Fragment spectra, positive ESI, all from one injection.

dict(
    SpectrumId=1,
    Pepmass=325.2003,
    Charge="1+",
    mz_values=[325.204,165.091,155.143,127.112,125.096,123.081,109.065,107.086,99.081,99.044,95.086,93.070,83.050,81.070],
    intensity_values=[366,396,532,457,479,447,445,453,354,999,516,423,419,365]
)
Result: Likely formula C18H28O5 ([M+H]+, ion C18H29O5+). (p = 0.87). RT = 3.9 min.
Candidates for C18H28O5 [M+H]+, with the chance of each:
Hymeglusin, CC(=CC(=O)O)C=C(C)CC(C)CCCCC1OC(=O)C1CO: 9%
CC12CC3OCCCC3OC1CC1OC3CCCOC3CC1O2: 5%
not listed: 86%
Peak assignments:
m/z 81.070 C6H9+
m/z 83.050 C5H7O+
m/z 93.070 C7H9+
m/z 95.086 C7H11+
m/z 99.044 C5H7O2+
m/z 99.081 C6H11O+
m/z 107.086 C8H11+
m/z 109.065 C7H9O+
m/z 127.112 C8H15O+
m/z 155.143 C10H19O+
m/z 165.091 C10H13O2+
m/z 325.204 C18H29O5+ precursor

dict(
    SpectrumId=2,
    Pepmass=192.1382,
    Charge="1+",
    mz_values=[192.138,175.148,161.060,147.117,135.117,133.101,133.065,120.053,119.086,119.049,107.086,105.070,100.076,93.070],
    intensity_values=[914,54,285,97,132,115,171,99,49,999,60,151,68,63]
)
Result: Ion formula C12H18NO+; adduct and structure open. (p = 1.00). RT = 3.9 min.
Peak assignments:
m/z 93.070 C7H9+
m/z 100.076 C5H10NO+
m/z 105.070 C8H9+
m/z 107.086 C8H11+
m/z 119.049 C8H7O+
m/z 119.086 C9H11+
m/z 133.065 C9H9O+
m/z 133.101 C10H13+
m/z 135.117 C10H15+
m/z 147.117 C11H15+
m/z 192.138 C12H18NO+ precursor

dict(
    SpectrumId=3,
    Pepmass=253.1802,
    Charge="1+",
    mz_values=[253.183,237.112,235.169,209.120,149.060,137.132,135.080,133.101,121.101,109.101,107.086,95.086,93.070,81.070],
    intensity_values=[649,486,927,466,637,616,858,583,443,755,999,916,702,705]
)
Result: C15H24O3, [M+H]+: Walleminone or an isomer (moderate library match). C=C1CC(O)C(O)C(C)C(=O)CC2C1CC2(C)C. RT = 4.0 min.
Peak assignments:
m/z 81.070 C6H9+
m/z 93.070 C7H9+
m/z 95.086 C7H11+
m/z 107.086 C8H11+
m/z 109.101 C8H13+
m/z 133.101 C10H13+
m/z 235.169 C15H23O2+

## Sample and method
Source given for the study: drinking fountain
Acquired on: Q Exactive
Preparation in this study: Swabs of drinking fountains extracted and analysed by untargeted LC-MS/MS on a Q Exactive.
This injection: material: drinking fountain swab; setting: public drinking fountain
Title: Wide MS Course Human Habitat Group 5
MassIVE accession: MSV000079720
